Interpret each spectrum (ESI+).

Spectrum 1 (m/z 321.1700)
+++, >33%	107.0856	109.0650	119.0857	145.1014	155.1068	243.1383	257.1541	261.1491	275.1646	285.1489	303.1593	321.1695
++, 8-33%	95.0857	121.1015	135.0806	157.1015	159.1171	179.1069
Likely formula C18H24O5 ([M+H]+, ion C18H25O5+). Confidence 0.85. Retention 451 s.
Peaks: 95.0857 C7H11+ | 107.0856 C8H11+ | 109.0650 C7H9O+ | 119.0857 C9H11+ | 121.1015 C9H13+ | 135.0806 C9H11O+ | 145.1014 C11H13+ | 155.1068 C9H15O2+ | 157.1015 C12H13+ | 159.1171 C12H15+ | 179.1069 C11H15O2+ | 243.1383 C16H19O2+ loss of C2H6O3 | 257.1541 C17H21O2+ loss of CH2O2 + H2O | 261.1491 C16H21O3+ loss of C2H4O2 | 275.1646 C17H23O3+ loss of CH2O2 | 285.1489 C18H21O3+ loss of 2 H2O | 303.1593 C18H23O4+ loss of H2O | 321.1695 C18H25O5+ precursor

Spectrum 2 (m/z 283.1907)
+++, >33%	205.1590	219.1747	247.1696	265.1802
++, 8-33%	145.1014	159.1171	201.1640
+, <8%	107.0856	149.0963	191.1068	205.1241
Likely formula C16H26O4 ([M+H]+, ion C16H27O4+). Confidence 0.98. Retention 451 s.
Peaks: 107.0856 C8H11+ | 145.1014 C11H13+ | 149.0963 C10H13O+ | 201.1640 C15H21+ loss of CH6O4 | 205.1590 C14H21O+ loss of C2H6O3 | 219.1747 C15H23O+ loss of CH2O2 + H2O | 247.1696 C16H23O2+ loss of 2 H2O | 265.1802 C16H25O3+ loss of H2O

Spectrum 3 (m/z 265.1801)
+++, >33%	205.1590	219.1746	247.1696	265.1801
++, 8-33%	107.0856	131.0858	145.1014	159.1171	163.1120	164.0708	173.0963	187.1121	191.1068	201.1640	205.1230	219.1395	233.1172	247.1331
Ion formula C16H25O3+; adduct and structure open. Confidence 0.99. May be an in-source fragment of scan 2. Retention 451 s.
Peaks: 107.0856 C8H11+ | 131.0858 C10H11+ | 145.1014 C11H13+ | 159.1171 C12H15+ | 163.1120 C11H15O+ | 187.1121 C13H15O+ loss of C3H10O2 | 191.1068 C12H15O2+ loss of C4H10O | 201.1640 C15H21+ loss of CH2O2 + H2O | 205.1230 C13H17O2+ loss of C3H8O | 205.1590 C14H21O+ loss of C2H4O2 | 219.1746 C15H23O+ loss of CH2O2 | 247.1696 C16H23O2+ loss of H2O | 265.1801 C16H25O3+ precursor

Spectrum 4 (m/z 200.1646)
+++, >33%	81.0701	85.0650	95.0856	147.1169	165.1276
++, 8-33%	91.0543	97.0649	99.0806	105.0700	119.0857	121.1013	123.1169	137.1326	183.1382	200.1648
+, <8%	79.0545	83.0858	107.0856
Ion formula C11H22NO2+; adduct and structure open. Confidence 0.96. Retention 452 s.
Peaks: 79.0545 C6H7+ | 81.0701 C6H9+ | 83.0858 C6H11+ | 85.0650 C5H9O+ | 91.0543 C7H7+ | 95.0856 C7H11+ | 97.0649 C6H9O+ | 99.0806 C6H11O+ | 105.0700 C8H9+ loss of C3H13NO2 | 107.0856 C8H11+ loss of C3H11NO2 | 119.0857 C9H11+ loss of C2H11NO2 | 121.1013 C9H13+ loss of C2H9NO2 | 123.1169 C9H15+ loss of C2H7NO2 | 137.1326 C10H17+ loss of CH5NO2 | 147.1169 C11H15+ loss of 2 H2O + NH3 | 165.1276 C11H17O+ loss of H2O + NH3 | 183.1382 C11H19O2+ loss of NH3 | 200.1648 C11H22NO2+ precursor

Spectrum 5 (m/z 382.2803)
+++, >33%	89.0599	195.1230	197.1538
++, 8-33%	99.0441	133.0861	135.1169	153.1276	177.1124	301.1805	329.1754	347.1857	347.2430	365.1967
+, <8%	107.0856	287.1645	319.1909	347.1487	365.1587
Likely formula C18H36O7 ([M+NH4]+, ion C18H40NO7+). Confidence 0.96. Retention 452 s.
Peaks: 89.0599 C4H9O2+ | 99.0441 C5H7O2+ | 107.0856 C8H11+ | 133.0861 C6H13O3+ | 135.1169 C10H15+ | 153.1276 C10H17O+ | 177.1124 C8H17O4+ | 195.1230 C8H19O5+ | 197.1538 C12H21O2+ | 347.2430 C18H35O6+ loss of H2O + NH3

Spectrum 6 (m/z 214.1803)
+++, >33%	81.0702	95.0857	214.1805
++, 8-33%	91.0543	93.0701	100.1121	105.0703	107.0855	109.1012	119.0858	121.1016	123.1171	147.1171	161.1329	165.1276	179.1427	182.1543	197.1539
Ion formula C12H24NO2+; adduct and structure open. Confidence 1.00. Retention 453 s.
Peaks: 81.0702 C6H9+ | 91.0543 C7H7+ | 93.0701 C7H9+ | 95.0857 C7H11+ | 100.1121 C6H14N+ | 105.0703 C8H9+ | 107.0855 C8H11+ | 109.1012 C8H13+ | 119.0858 C9H11+ loss of C3H13NO2 | 121.1016 C9H13+ loss of C3H11NO2 | 123.1171 C9H15+ loss of C3H9NO2 | 147.1171 C11H15+ loss of CH9NO2 | 161.1329 C12H17+ loss of 2 H2O + NH3 | 165.1276 C11H17O+ loss of CH7NO | 179.1427 C12H19O+ loss of H2O + NH3 | 182.1543 C11H20NO+ loss of CH4O | 197.1539 C12H21O2+ loss of NH3 | 214.1805 C12H24NO2+ precursor

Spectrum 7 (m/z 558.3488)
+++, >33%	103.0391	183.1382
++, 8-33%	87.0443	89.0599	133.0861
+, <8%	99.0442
Likely formula C25H48O12 ([M+NH4]+, ion C25H52NO12+). Confidence 0.99. Retention 453 s.
Peaks: 87.0443 C4H7O2+ | 89.0599 C4H9O2+ | 99.0442 C5H7O2+ | 103.0391 C4H7O3+ | 133.0861 C6H13O3+ | 183.1382 C11H19O2+

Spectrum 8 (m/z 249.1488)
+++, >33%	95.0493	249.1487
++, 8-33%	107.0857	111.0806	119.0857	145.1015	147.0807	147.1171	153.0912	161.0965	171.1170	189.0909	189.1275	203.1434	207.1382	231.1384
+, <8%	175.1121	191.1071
Likely formula C15H20O3 ([M+H]+, ion C15H21O3+). Confidence 0.80. Retention 454 s.
Peaks: 95.0493 C6H7O+ | 107.0857 C8H11+ | 111.0806 C7H11O+ | 119.0857 C9H11+ | 145.1015 C11H13+ | 147.0807 C10H11O+ | 147.1171 C11H15+ | 153.0912 C9H13O2+ loss of C6H8O | 161.0965 C11H13O+ loss of C4H8O2 | 171.1170 C13H15+ loss of C2H6O3 | 175.1121 C12H15O+ loss of C3H6O2 | 189.0909 C12H13O2+ loss of C3H8O | 189.1275 C13H17O+ loss of C2H4O2 | 191.1071 C12H15O2+ loss of C3H6O | 203.1434 C14H19O+ loss of CH2O2 | 207.1382 C13H19O2+ loss of C2H2O | 231.1384 C15H19O2+ loss of H2O | 249.1487 C15H21O3+ precursor

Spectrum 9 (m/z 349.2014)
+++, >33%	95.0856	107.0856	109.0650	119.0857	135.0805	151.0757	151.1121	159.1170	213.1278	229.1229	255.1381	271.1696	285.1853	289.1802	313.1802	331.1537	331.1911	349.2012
Likely formula C20H28O5 ([M+H]+, ion C20H29O5+). Confidence 0.85. Retention 454 s.
Peaks: 95.0856 C7H11+ | 107.0856 C8H11+ | 109.0650 C7H9O+ | 119.0857 C9H11+ | 135.0805 C9H11O+ | 151.0757 C9H11O2+ | 151.1121 C10H15O+ | 159.1170 C12H15+ | 213.1278 C15H17O+ | 229.1229 C15H17O2+ | 255.1381 C17H19O2+ loss of C3H10O3 | 271.1696 C18H23O2+ loss of C2H6O3 | 285.1853 C19H25O2+ loss of CH2O2 + H2O | 289.1802 C18H25O3+ loss of C2H4O2 | 313.1802 C20H25O3+ loss of 2 H2O | 331.1911 C20H27O4+ loss of H2O | 349.2012 C20H29O5+ precursor

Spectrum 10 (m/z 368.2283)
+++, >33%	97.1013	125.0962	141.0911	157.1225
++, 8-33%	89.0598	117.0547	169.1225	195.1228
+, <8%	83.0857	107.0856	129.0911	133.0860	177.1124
Likely formula C16H30O8 ([M+NH4]+, ion C16H34NO8+). Confidence 0.90. Retention 455 s.
Peaks: 83.0857 C6H11+ | 89.0598 C4H9O2+ | 97.1013 C7H13+ | 107.0856 C8H11+ | 117.0547 C5H9O3+ | 125.0962 C8H13O+ | 129.0911 C7H13O2+ | 133.0860 C6H13O3+ | 141.0911 C8H13O2+ | 157.1225 C9H17O2+ | 169.1225 C10H17O2+ | 177.1124 C8H17O4+ | 195.1228 C8H19O5+

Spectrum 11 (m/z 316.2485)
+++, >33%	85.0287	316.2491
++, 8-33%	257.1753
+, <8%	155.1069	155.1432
Lipid: CAR 10:0 (C17H33NO4, [M+H]+). Retention 455 s.
Peaks: 85.0287 C4H5O2+ | 155.1069 C9H15O2+ | 155.1432 C10H19O+ | 257.1753 C14H25O4+ loss of C3H9N | 316.2491 C17H34NO4+ precursor

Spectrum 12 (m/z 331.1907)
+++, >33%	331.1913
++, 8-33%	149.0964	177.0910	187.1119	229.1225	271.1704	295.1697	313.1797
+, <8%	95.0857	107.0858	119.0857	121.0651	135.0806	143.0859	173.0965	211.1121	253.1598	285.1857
Ion formula C20H27O4+; adduct and structure open. Confidence 0.99. Retention 455 s.
Peaks: 95.0857 C7H11+ | 107.0858 C8H11+ | 119.0857 C9H11+ | 121.0651 C8H9O+ | 135.0806 C9H11O+ | 143.0859 C11H11+ | 149.0964 C10H13O+ | 173.0965 C12H13O+ | 177.0910 C11H13O2+ | 187.1119 C13H15O+ | 211.1121 C15H15O+ | 229.1225 C15H17O2+ | 253.1598 C18H21O+ loss of C2H6O3 | 271.1704 C18H23O2+ loss of C2H4O2 | 285.1857 C19H25O2+ loss of CH2O2 | 295.1697 C20H23O2+ loss of 2 H2O | 313.1797 C20H25O3+ loss of H2O | 331.1913 C20H27O4+ precursor

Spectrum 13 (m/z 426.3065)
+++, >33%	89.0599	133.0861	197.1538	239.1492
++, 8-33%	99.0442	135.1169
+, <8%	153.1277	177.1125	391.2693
Likely formula C20H40O8 ([M+NH4]+, ion C20H44NO8+). Confidence 0.94. Retention 456 s.
Peaks: 89.0599 C4H9O2+ | 99.0442 C5H7O2+ | 133.0861 C6H13O3+ | 135.1169 C10H15+ | 153.1277 C10H17O+ | 177.1125 C8H17O4+ | 197.1538 C12H21O2+ | 239.1492 C10H23O6+ | 391.2693 C20H39O7+ loss of H2O + NH3

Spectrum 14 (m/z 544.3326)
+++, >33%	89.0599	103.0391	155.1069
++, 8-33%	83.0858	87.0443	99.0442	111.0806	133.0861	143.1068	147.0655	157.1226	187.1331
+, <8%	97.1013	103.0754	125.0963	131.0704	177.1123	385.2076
Likely formula C24H46O12 ([M+NH4]+, ion C24H50NO12+). Likely class: Carboxylic acids and derivatives. Confidence 0.99. Retention 457 s.
Peaks: 83.0858 C6H11+ | 87.0443 C4H7O2+ | 89.0599 C4H9O2+ | 97.1013 C7H13+ | 99.0442 C5H7O2+ | 103.0391 C4H7O3+ | 103.0754 C5H11O2+ | 111.0806 C7H11O+ | 125.0963 C8H13O+ | 131.0704 C6H11O3+ | 133.0861 C6H13O3+ | 143.1068 C8H15O2+ | 147.0655 C6H11O4+ | 155.1069 C9H15O2+ | 157.1226 C9H17O2+ | 177.1123 C8H17O4+ | 187.1331 C10H19O3+ | 385.2076 C16H33O10+

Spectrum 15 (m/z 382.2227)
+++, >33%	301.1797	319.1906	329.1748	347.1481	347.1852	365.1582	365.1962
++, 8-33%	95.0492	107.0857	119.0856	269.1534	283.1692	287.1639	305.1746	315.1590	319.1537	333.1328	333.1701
Likely formula C20H28O6 ([M+NH4]+, ion C20H32NO6+). Confidence 0.97. Retention 458 s.
Peaks: 95.0492 C6H7O+ | 107.0857 C8H11+ | 119.0856 C9H11+ | 269.1534 C18H21O2+ | 283.1692 C19H23O2+ loss of CH9NO4 | 287.1639 C18H23O3+ loss of C2H9NO3 | 301.1797 C19H25O3+ loss of CH7NO3 | 305.1746 C18H25O4+ loss of C2H7NO2 | 315.1590 C19H23O4+ loss of CH9NO2 | 319.1537 C18H23O5+ loss of C2H9NO | 319.1906 C19H27O4+ loss of CH5NO2 | 329.1748 C20H25O4+ loss of 2 H2O + NH3 | 333.1701 C19H25O5+ loss of CH7NO | 347.1852 C20H27O5+ loss of H2O + NH3 | 365.1962 C20H29O6+ loss of NH3

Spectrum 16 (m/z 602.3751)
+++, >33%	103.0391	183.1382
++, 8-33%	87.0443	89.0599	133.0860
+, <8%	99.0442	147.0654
Likely formula C27H52O13 ([M+NH4]+, ion C27H56NO13+). Confidence 0.98. Retention 458 s.
Peaks: 87.0443 C4H7O2+ | 89.0599 C4H9O2+ | 99.0442 C5H7O2+ | 103.0391 C4H7O3+ | 133.0860 C6H13O3+ | 147.0654 C6H11O4+ | 183.1382 C11H19O2+

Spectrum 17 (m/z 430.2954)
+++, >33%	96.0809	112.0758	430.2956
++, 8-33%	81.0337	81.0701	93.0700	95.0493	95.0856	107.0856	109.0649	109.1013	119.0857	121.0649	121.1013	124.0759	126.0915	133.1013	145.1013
Ion formula C26H40NO4+; adduct and structure open. Confidence 1.00. Retention 458 s.
Peaks: 81.0337 C5H5O+ | 81.0701 C6H9+ | 93.0700 C7H9+ | 95.0493 C6H7O+ | 95.0856 C7H11+ | 96.0809 C6H10N+ | 107.0856 C8H11+ | 109.0649 C7H9O+ | 109.1013 C8H13+ | 112.0758 C6H10NO+ | 119.0857 C9H11+ | 121.0649 C8H9O+ | 121.1013 C9H13+ | 124.0759 C7H10NO+ | 126.0915 C7H12NO+ | 133.1013 C10H13+ | 145.1013 C11H13+ | 430.2956 C26H40NO4+ precursor

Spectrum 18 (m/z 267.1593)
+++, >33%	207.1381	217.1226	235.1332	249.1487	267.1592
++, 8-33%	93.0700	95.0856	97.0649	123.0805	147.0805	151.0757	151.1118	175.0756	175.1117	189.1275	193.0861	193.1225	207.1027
Ion formula C15H23O4+; adduct and structure open. Confidence 1.00. Retention 459 s.
Peaks: 93.0700 C7H9+ | 95.0856 C7H11+ | 97.0649 C6H9O+ | 123.0805 C8H11O+ | 147.0805 C10H11O+ | 151.0757 C9H11O2+ | 151.1118 C10H15O+ | 175.1117 C12H15O+ loss of C3H8O3 | 189.1275 C13H17O+ loss of C2H6O3 | 193.0861 C11H13O3+ loss of C4H10O | 193.1225 C12H17O2+ loss of C3H6O2 | 207.1027 C12H15O3+ loss of C3H8O | 207.1381 C13H19O2+ loss of C2H4O2 | 217.1226 C14H17O2+ loss of CH6O2 | 235.1332 C14H19O3+ loss of CH4O | 249.1487 C15H21O3+ loss of H2O | 267.1592 C15H23O4+ precursor

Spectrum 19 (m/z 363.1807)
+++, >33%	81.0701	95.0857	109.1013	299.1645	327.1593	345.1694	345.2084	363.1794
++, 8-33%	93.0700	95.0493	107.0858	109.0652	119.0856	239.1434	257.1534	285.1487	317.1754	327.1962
Likely formula C20H26O6 ([M+H]+, ion C20H27O6+). Confidence 0.92. Retention 460 s.
Peaks: 81.0701 C6H9+ | 93.0700 C7H9+ | 95.0493 C6H7O+ | 95.0857 C7H11+ | 107.0858 C8H11+ | 109.0652 C7H9O+ | 109.1013 C8H13+ | 119.0856 C9H11+ | 239.1434 C17H19O+ | 257.1534 C17H21O2+ | 285.1487 C18H21O3+ loss of C2H6O3 | 299.1645 C19H23O3+ loss of CH2O2 + H2O | 317.1754 C19H25O4+ loss of CH2O2 | 327.1593 C20H23O4+ loss of 2 H2O | 345.1694 C20H25O5+ loss of H2O | 363.1794 C20H27O6+ precursor

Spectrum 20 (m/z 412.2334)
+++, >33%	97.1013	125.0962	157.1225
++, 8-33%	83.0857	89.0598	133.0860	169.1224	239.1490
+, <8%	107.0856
Likely formula C21H30O7 ([M+NH4]+, ion C21H34NO7+). Confidence 0.92. Retention 460 s.
Peaks: 83.0857 C6H11+ | 89.0598 C4H9O2+ | 97.1013 C7H13+ | 107.0856 C8H11+ | 125.0962 C8H13O+ | 133.0860 C6H13O3+ | 157.1225 C9H17O2+ | 169.1224 C10H17O2+ | 239.1490 C10H23O6+

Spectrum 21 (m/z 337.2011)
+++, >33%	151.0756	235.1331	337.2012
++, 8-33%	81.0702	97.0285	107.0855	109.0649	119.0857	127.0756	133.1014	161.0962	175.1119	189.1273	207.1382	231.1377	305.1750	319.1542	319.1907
Ion formula C19H29O5+; adduct and structure open. Confidence 1.00. Retention 460 s.
Peaks: 81.0702 C6H9+ | 97.0285 C5H5O2+ | 107.0855 C8H11+ | 109.0649 C7H9O+ | 119.0857 C9H11+ | 127.0756 C7H11O2+ | 133.1014 C10H13+ | 151.0756 C9H11O2+ | 161.0962 C11H13O+ | 175.1119 C12H15O+ | 189.1273 C13H17O+ | 207.1382 C13H19O2+ | 231.1377 C15H19O2+ | 235.1331 C14H19O3+ | 305.1750 C18H25O4+ loss of CH4O | 319.1907 C19H27O4+ loss of H2O | 337.2012 C19H29O5+ precursor

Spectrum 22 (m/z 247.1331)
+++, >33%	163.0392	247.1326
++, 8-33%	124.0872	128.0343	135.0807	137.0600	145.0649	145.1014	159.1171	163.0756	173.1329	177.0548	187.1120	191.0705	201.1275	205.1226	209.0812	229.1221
Ion formula C15H19O3+; adduct and structure open. Confidence 1.00. Retention 461 s.
Peaks: 135.0807 C9H11O+ | 137.0600 C8H9O2+ | 145.0649 C10H9O+ | 145.1014 C11H13+ | 159.1171 C12H15+ loss of C3H4O3 | 163.0392 C9H7O3+ loss of C6H12 | 163.0756 C10H11O2+ loss of C5H8O | 173.1329 C13H17+ loss of C2H2O3 | 177.0548 C10H9O3+ loss of C5H10 | 187.1120 C13H15O+ loss of C2H4O2 | 191.0705 C11H11O3+ loss of C4H8 | 201.1275 C14H17O+ loss of CH2O2 | 205.1226 C13H17O2+ loss of C2H2O | 229.1221 C15H17O2+ loss of H2O | 247.1326 C15H19O3+ precursor

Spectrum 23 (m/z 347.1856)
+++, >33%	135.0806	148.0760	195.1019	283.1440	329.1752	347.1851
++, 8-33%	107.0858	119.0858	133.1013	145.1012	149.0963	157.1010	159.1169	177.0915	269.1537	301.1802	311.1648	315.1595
Ion formula C20H27O5+; adduct and structure open. Confidence 1.00. Retention 461 s.
Peaks: 107.0858 C8H11+ | 119.0858 C9H11+ | 133.1013 C10H13+ | 135.0806 C9H11O+ | 145.1012 C11H13+ | 149.0963 C10H13O+ | 157.1010 C12H13+ | 159.1169 C12H15+ | 177.0915 C11H13O2+ | 195.1019 C11H15O3+ | 269.1537 C18H21O2+ loss of C2H6O3 | 301.1802 C19H25O3+ loss of CH2O2 | 311.1648 C20H23O3+ loss of 2 H2O | 315.1595 C19H23O4+ loss of CH4O | 329.1752 C20H25O4+ loss of H2O | 347.1851 C20H27O5+ precursor

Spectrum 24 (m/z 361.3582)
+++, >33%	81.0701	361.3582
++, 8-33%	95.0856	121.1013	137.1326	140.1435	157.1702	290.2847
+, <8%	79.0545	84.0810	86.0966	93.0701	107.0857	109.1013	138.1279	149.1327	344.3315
Likely formula C24H44N2 ([M+H]+, ion C24H45N2+). Confidence 0.97. Retention 462 s.
Structure candidates for C24H44N2 [M+H]+, most likely first: CC(C)=CCCC(C)=CCCC(C)=CCN(CC=C(C)C)CCCCN (in silico): 0.21 | other: 0.79
Peaks: 79.0545 C6H7+ | 81.0701 C6H9+ | 84.0810 C5H10N+ | 86.0966 C5H12N+ | 93.0701 C7H9+ | 95.0856 C7H11+ | 107.0857 C8H11+ | 109.1013 C8H13+ | 121.1013 C9H13+ | 137.1326 C10H17+ | 138.1279 C9H16N+ | 140.1435 C9H18N+ | 149.1327 C11H17+ | 157.1702 C9H21N2+ | 290.2847 C20H36N+ loss of C4H9N | 344.3315 C24H42N+ loss of NH3 | 361.3582 C24H45N2+ precursor

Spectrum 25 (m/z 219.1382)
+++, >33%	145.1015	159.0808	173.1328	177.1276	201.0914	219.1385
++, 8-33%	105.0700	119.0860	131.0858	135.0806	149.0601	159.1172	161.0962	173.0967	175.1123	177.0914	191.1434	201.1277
Ion formula C14H19O2+; adduct and structure open. Confidence 1.00. Retention 464 s.
Peaks: 105.0700 C8H9+ | 119.0860 C9H11+ | 131.0858 C10H11+ loss of C4H8O2 | 135.0806 C9H11O+ loss of C5H8O | 145.1015 C11H13+ loss of C3H6O2 | 149.0601 C9H9O2+ loss of C5H10 | 159.0808 C11H11O+ loss of C3H8O | 159.1172 C12H15+ loss of C2H4O2 | 161.0962 C11H13O+ loss of C3H6O | 173.0967 C12H13O+ loss of C2H6O | 173.1328 C13H17+ loss of CH2O2 | 175.1123 C12H15O+ loss of C2H4O | 177.0914 C11H13O2+ loss of C3H6 | 177.1276 C12H17O+ loss of C2H2O | 191.1434 C13H19O+ loss of CO | 201.1277 C14H17O+ loss of H2O | 219.1385 C14H19O2+ precursor

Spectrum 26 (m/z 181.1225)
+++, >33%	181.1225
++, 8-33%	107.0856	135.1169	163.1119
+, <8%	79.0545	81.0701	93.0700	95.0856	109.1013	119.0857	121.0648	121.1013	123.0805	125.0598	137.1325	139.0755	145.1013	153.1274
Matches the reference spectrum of Dihydroactinidiolide. Formula C11H16O2, ion [M+H]+, structure C1(=O)C=C2C(C)(C)CCCC2(C)O1. Class: Benzofurans. Retention 466 s.
Peaks: 79.0545 C6H7+ | 81.0701 C6H9+ | 93.0700 C7H9+ loss of C4H8O2 | 95.0856 C7H11+ loss of C4H6O2 | 107.0856 C8H11+ loss of C3H6O2 | 109.1013 C8H13+ loss of C3H4O2 | 119.0857 C9H11+ loss of C2H6O2 | 121.0648 C8H9O+ loss of C3H8O | 121.1013 C9H13+ loss of C2H4O2 | 123.0805 C8H11O+ loss of C3H6O | 125.0598 C7H9O2+ loss of C4H8 | 135.1169 C10H15+ loss of CH2O2 | 137.1325 C10H17+ loss of CO2 | 139.0755 C8H11O2+ loss of C3H6 | 145.1013 C11H13+ loss of 2 H2O | 153.1274 C10H17O+ loss of CO | 163.1119 C11H15O+ loss of H2O | 181.1225 C11H17O2+ precursor

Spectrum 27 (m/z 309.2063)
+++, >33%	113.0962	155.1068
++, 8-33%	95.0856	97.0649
Ion formula C18H29O4+; adduct and structure open. Likely class: Organooxygen compounds. Confidence 0.99. Retention 467 s.
Peaks: 95.0856 C7H11+ | 97.0649 C6H9O+ | 113.0962 C7H13O+ | 155.1068 C9H15O2+

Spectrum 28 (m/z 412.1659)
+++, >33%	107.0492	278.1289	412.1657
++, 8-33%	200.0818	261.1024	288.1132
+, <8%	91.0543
[M+H]+ of Coelenteramide (C25H21N3O3); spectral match. n1c(-c2ccc(O)cc2)cnc(NC(=O)Cc2ccc(O)cc2)c1Cc1ccccc1. Compound class: Benzenoids / Benzene and substituted derivatives. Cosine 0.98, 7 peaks. Retention 468 s.
Peaks: 91.0543 C7H7+ benzyl/tropylium | 107.0492 C7H7O+ hydroxybenzyl | 200.0818 C11H10N3O+ | 261.1024 C17H13N2O+ | 278.1289 C17H16N3O+ | 288.1132 C18H14N3O+ | 412.1657 C25H22N3O3+ precursor

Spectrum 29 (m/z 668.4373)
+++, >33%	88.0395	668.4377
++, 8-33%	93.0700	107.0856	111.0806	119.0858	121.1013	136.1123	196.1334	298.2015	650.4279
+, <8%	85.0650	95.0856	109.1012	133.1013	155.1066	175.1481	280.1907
Ion formula C36H62NO10+; adduct and structure open. Confidence 0.92. Retention 468 s.
Peaks: 85.0650 C5H9O+ | 88.0395 C3H6NO2+ | 93.0700 C7H9+ | 95.0856 C7H11+ | 107.0856 C8H11+ | 109.1012 C8H13+ | 111.0806 C7H11O+ | 119.0858 C9H11+ | 121.1013 C9H13+ | 133.1013 C10H13+ | 136.1123 C9H14N+ | 155.1066 C9H15O2+ | 175.1481 C13H19+ | 196.1334 C11H18NO2+ | 280.1907 C16H26NO3+ | 298.2015 C16H28NO4+ | 650.4279 C36H60NO9+ loss of H2O | 668.4377 C36H62NO10+ precursor

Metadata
Source given for the study: Ocean Environmental Samples
MS platform: Q Exactive
Study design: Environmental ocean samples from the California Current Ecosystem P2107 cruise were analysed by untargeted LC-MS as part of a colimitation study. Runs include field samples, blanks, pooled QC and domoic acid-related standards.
Method: Q Exactive
Study: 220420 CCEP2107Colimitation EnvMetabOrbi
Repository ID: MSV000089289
